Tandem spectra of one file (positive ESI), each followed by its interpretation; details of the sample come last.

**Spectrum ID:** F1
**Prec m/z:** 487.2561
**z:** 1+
86.096 561 (C5H12N+)
87.099 32
116.071 999 (C5H10NO2+)
117.073 53
120.080 110
229.155 149 (C11H21N2O3+)
231.113 79 (C13H15N2O2+)
259.109 41
344.198 30
372.193 61
Call: Ion C25H35N4O6+, likely [M+H]+ of C25H34N4O6; structure open. tR 2.8 min.
Possible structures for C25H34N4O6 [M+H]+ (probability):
  CC(C)CC(NC(=O)C(Cc1ccccc1)NC(=O)C1CCC(=O)N1)C(=O)N1CCCC1C(=O)O (in silico): 9%
  CCC(C)C(NC(=O)C(Cc1ccccc1)NC(=O)C1CCC(=O)N1)C(=O)N1CCCC1C(=O)O (in silico): 5%
  not listed: 86%

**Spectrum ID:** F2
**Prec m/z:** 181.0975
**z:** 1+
80.049 6
84.044 15 (C4H6NO+ (C5H7NO lost))
98.059 9 (C5H8NO+ (C4H5NO lost))
120.078 9
123.084 6
125.048 8
125.071 155 (C6H9N2O+ (C3H4O lost))
126.073 10
138.100 5
153.103 40 (C8H13N2O+ (CO lost))
154.106 11
161.050 7
181.097 999 (C9H13N2O2+ (precursor))
Call: The ion is C9H13N2O2+. tR 2.1 min.

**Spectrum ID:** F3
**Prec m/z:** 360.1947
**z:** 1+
84.044 46 (C4H6NO+)
84.080 60 (C5H10N+)
86.096 358 (C5H12N+)
101.072 34
104.053 91 (C4H10NS+)
110.072 51
116.070 898 (C5H10NO2+)
120.081 233
124.112 73 (C8H14N+)
129.101 54 (C6H13N2O+)
169.134 283 (C9H17N2O+ (C7H13NO3S lost))
170.138 48
172.116 33
213.124 240 (C10H17N2O3+ (C6H13NOS lost))
214.129 36
217.136 999 (C10H21N2OS+ (C6H9NO3 lost))
218.140 78
219.136 40 (C14H19O2+ (C2H11N3O2S lost))
226.156 25
228.103 22
242.150 29
244.127 22
244.165 23
245.131 425 (C11H21N2O2S+ (C5H9NO2 lost))
246.135 45
247.111 72 (C10H19N2O3S+ (C6H11NO lost))
253.127 23
360.190 81 (C16H30N3O4S+ (precursor))
Call: Ion C16H30N3O4S+, likely [M+H]+ of C16H29N3O4S; structure open. Likely class: Carboxylic acids and derivatives. tR 2.2 min.
Possible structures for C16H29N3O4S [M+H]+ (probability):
  Leu-Met-Pro, CSCCC(NC(=O)C(N)CC(C)C)C(=O)N1CCCC1C(=O)O: 13%
  not listed: 87%

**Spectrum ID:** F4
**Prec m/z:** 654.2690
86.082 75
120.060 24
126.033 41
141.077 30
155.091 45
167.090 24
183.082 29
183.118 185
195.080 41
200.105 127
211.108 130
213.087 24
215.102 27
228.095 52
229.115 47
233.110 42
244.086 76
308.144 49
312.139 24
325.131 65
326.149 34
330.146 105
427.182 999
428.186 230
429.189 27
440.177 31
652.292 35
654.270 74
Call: Unassigned. tR 2.6 min.

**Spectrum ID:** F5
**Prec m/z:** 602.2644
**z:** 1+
86.097 129 (C5H12N+)
116.071 560 (C5H10NO2+)
120.080 300
167.082 302 (C8H11N2O2+)
183.151 53
195.115 47
213.124 237 (C10H17N2O3+)
215.083 44
217.133 999 (C13H17N2O+)
218.138 132
229.154 123 (C11H21N2O3+)
243.079 45
245.128 589 (C14H17N2O2+)
246.131 102
257.096 84
263.140 122
265.153 71 (C14H21N2O3+)
312.138 68
340.133 707 (C15H22N3O4S+)
341.136 179
342.133 45
360.193 802
361.196 186
459.206 402
460.207 147
487.202 322 (C24H31N4O5S+ (C5H9NO2 lost))
488.203 112
602.263 132 (C29H40N5O7S+ (precursor))
Call: Ion C29H40N5O7S+, likely [M+H]+ of C29H39N5O7S; structure open. tR 2.8 min.
Possible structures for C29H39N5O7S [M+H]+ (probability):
  CSCCC(NC(=O)C1CCC(=O)N1)C(=O)N1CCCC1C(=O)NC(Cc1ccccc1)C(=O)N1CCCC1C(=O)O (in silico): 22%
  not listed: 78%

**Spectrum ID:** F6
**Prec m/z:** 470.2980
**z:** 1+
84.044 32
86.096 138 (C5H12N+)
110.071 23
129.103 34
130.050 58 (C5H8NO3+)
147.077 149 (C5H11N2O3+)
169.133 35
183.149 35
199.180 41 (C11H23N2O+)
211.143 26
213.123 46 (C10H17N2O3+)
227.103 26
227.177 29
244.129 999 (C10H18N3O4+)
245.132 105
260.162 29
300.192 35
302.171 64 (C13H24N3O5+ (C9H16N2O lost))
339.241 42
357.213 72 (C16H29N4O5+ (C6H11NO lost))
359.193 24
468.285 50
470.299 101 (C22H40N5O6+ (precursor))
Call: Ion C22H40N5O6+, likely [M+H]+ of C22H39N5O6; structure open. Likely class: Polypeptides. tR 2.3 min.

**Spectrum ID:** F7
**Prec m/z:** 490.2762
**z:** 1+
86.096 224 (C5H12N+)
116.070 223 (C5H10NO2+)
120.080 304
147.076 148 (C5H11N2O3+)
150.092 267 (C9H12NO+)
180.103 178
198.113 318 (C10H16NO3+)
212.129 321 (C11H18NO3+)
216.123 893 (C10H18NO4+)
217.132 385 (C13H17N2O+)
229.156 236 (C11H21N2O3+)
230.139 161 (C11H20NO4+)
234.135 189 (C13H18N2O2+•)
244.130 673
245.129 671 (C14H17N2O2+)
263.176 275 (C15H23N2O2+)
291.171 632
311.196 237 (C16H27N2O4+ (C6H13NO5 lost))
321.180 255
329.208 147
339.192 232 (C17H27N2O5+ (C5H13NO4 lost))
341.183 470
342.183 153
357.203 204 (C17H29N2O6+ (C5H11NO3 lost))
406.235 999 (C21H32N3O5+ (CH8O4 lost))
407.239 243
436.245 307 (C22H34N3O6+ (3 H2O lost))
488.250 567
Call: Ion C22H40N3O9+, likely [M+H]+ of C22H39N3O9; structure open. Likely class: Carboxylic acids and derivatives. tR 2.2 min.

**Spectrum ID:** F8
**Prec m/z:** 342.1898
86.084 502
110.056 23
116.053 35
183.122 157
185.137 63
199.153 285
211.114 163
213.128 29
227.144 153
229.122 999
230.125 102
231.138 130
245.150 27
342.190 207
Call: Unassigned. tR 2.5 min.

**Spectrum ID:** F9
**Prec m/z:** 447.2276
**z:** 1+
86.096 361 (C5H12N+)
104.052 417 (C4H10NS+)
110.071 149 (C5H8N3+)
120.081 113
129.102 130 (C6H13N2O+)
136.078 128 (C5H14NOS+)
183.149 224 (C10H19N2O+)
201.105 254 (C9H17N2OS+)
211.145 174 (C11H19N2O2+)
217.121 224 (C14H17O2+)
219.137 232 (C14H19O2+)
229.101 523
230.137 170 (C11H20NO4+)
244.128 116 (C10H18N3O4+)
247.111 127 (C10H19N2O3S+)
315.151 133 (C18H23N2OS+ (CH12N2O5 lost))
316.187 712 (C14H26N3O5+ (C5H9NOS lost))
317.191 205
342.184 414 (C16H28N3O3S+ (C3H7NO3 lost))
343.193 125
363.175 118
366.205 333 (C15H32N3O5S+ (C4H3NO lost))
378.205 231 (C16H32N3O5S+ (C3H3NO lost))
378.865 133
396.212 157
419.719 644
420.221 222
447.226 999 (C19H35N4O6S+ (precursor))
Call: Ion C19H35N4O6S+, likely [M+H]+ of C19H34N4O6S; structure open. tR 2.1 min.

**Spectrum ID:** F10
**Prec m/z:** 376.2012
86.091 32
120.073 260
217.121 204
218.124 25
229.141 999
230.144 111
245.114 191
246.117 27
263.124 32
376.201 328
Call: Unassigned. tR 2.6 min.

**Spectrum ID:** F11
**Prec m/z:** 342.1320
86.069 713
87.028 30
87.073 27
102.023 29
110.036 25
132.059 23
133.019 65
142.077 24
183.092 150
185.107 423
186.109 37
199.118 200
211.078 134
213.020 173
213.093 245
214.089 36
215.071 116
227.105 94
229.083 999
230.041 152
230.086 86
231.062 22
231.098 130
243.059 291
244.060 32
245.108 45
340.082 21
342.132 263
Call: Unknown. tR 2.5 min.

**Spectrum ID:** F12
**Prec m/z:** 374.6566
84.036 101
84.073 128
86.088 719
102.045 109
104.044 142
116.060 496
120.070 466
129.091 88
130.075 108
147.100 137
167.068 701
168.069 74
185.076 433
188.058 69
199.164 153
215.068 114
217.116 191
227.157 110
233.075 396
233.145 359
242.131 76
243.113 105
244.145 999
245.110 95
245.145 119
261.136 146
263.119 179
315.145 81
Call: Not annotated. tR 2.5 min.

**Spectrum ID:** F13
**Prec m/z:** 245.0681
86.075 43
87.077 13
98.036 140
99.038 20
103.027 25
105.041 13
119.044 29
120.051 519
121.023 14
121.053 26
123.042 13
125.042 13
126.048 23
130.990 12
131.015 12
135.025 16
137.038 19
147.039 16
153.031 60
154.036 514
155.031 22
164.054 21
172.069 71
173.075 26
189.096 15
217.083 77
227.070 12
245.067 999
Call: Not annotated. tR 2.6 min.

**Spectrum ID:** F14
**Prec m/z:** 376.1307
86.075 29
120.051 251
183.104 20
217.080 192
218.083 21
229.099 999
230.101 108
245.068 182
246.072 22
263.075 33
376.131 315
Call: Not annotated. tR 2.6 min.

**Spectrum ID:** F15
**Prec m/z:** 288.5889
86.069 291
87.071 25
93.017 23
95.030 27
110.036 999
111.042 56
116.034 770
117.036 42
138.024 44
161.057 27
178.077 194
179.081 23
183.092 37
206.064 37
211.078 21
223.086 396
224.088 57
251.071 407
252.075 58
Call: No confident match or formula. tR 2.5 min.

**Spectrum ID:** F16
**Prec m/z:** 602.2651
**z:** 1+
86.095 183 (C5H12N+)
116.071 641 (C5H10NO2+)
120.081 297
167.082 350 (C8H11N2O2+)
183.153 112
195.076 88 (C9H11N2O3+)
211.148 64 (C16H19+)
213.124 105 (C10H17N2O3+)
215.087 72
215.139 111 (C10H19N2O3+)
217.133 999 (C13H17N2O+)
218.139 142
229.156 265 (C11H21N2O3+)
230.117 68 (C14H16NO2+)
244.135 66 (C12H22NO2S+)
245.128 427 (C14H17N2O2+)
246.137 116 (C9H20N5OS+)
257.095 80
263.140 152
326.209 159
340.133 850
341.135 117
360.192 981
361.194 213
459.207 500
460.212 112
487.204 332
488.201 79 (C28H30N3O3S+ (CH10N2O4 lost))
Call: Ion C29H40N5O7S+, likely [M+H]+ of C29H39N5O7S; structure open. Likely class: Polypeptides. tR 2.8 min.
Possible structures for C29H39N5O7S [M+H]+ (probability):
  CSCCC(NC(=O)C1CCC(=O)N1)C(=O)N1CCCC1C(=O)NC(Cc1ccccc1)C(=O)N1CCCC1C(=O)O (in silico): 21%
  not listed: 79%

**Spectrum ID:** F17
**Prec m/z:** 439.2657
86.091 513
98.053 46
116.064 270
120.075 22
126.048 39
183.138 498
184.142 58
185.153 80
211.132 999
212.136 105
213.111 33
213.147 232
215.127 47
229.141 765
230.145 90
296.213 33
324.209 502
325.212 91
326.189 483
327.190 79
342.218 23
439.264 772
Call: Unassigned. tR 2.6 min.

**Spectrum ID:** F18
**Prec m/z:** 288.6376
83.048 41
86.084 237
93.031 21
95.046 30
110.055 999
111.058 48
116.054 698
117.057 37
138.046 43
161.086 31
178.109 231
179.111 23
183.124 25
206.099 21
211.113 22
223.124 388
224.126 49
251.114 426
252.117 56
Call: Unassigned. tR 2.5 min.

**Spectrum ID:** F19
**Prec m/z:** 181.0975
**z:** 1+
84.043 11 (C4H6NO+ (C5H7NO lost))
120.079 9
124.074 5
125.071 138 (C6H9N2O+ (C3H4O lost))
126.071 7
153.063 6
153.102 32 (C8H13N2O+ (CO lost))
160.025 6
181.098 999 (C9H13N2O2+ (precursor))
Call: The ion is C9H13N2O2+. tR 2.2 min.

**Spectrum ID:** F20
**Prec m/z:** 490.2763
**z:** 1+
86.096 230 (C5H12N+)
116.070 232 (C5H10NO2+)
120.080 305
147.077 169 (C5H11N2O3+)
150.092 240 (C9H12NO+)
164.107 139 (C10H14NO+)
180.101 161 (C10H14NO2+)
198.113 370 (C10H16NO3+)
212.128 411 (C11H18NO3+)
216.123 924 (C10H18NO4+)
217.133 432 (C13H17N2O+)
230.139 148 (C11H20NO4+)
234.133 272 (C10H20NO5+)
244.129 564 (C10H18N3O4+)
245.129 516 (C14H17N2O2+)
245.187 164 (C12H25N2O3+)
263.175 368 (C15H23N2O2+)
291.171 694
311.196 286 (C16H27N2O4+ (C6H13NO5 lost))
321.180 299
329.208 198
339.191 317 (C17H27N2O5+ (C5H13NO4 lost))
341.182 527
357.203 245 (C17H29N2O6+ (C5H11NO3 lost))
406.234 999 (C21H32N3O5+ (CH8O4 lost))
407.238 209
436.244 315 (C22H34N3O6+ (3 H2O lost))
488.250 411
Call: Ion C22H40N3O9+, likely [M+H]+ of C22H39N3O9; structure open. Likely class: Carboxylic acids and derivatives. tR 2.2 min.

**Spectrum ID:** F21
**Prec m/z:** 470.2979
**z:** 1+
86.096 83 (C5H12N+)
110.071 35
129.103 22
130.049 44 (C5H8NO3+)
147.076 105 (C5H11N2O3+)
181.097 41 (C9H13N2O2+)
199.182 49
227.101 24
244.130 999
245.133 116
357.211 28
386.861 54
470.295 98 (C22H40N5O6+ (precursor))
Call: Ion C22H40N5O6+, likely [M+H]+ of C22H39N5O6; structure open. Likely class: Polypeptides. tR 2.2 min.

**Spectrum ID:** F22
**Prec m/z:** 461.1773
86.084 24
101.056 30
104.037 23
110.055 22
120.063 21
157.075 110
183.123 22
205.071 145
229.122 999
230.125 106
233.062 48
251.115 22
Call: Unassigned. tR 2.5 min.

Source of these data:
Species named by the depositors: Homo sapiens
Mass spectrometer: maXis
Study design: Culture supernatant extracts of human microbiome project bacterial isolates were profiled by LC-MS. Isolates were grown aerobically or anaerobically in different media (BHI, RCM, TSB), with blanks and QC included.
Setting: anaerobic
Extract: SPE, 100% methanol elution
Medium: tryptic soy broth
Method: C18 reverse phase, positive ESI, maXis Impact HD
Material: culture supernatant
Strain: Bacteroides eggerthii 1 2 48FAA
Study: HMP cultures full set
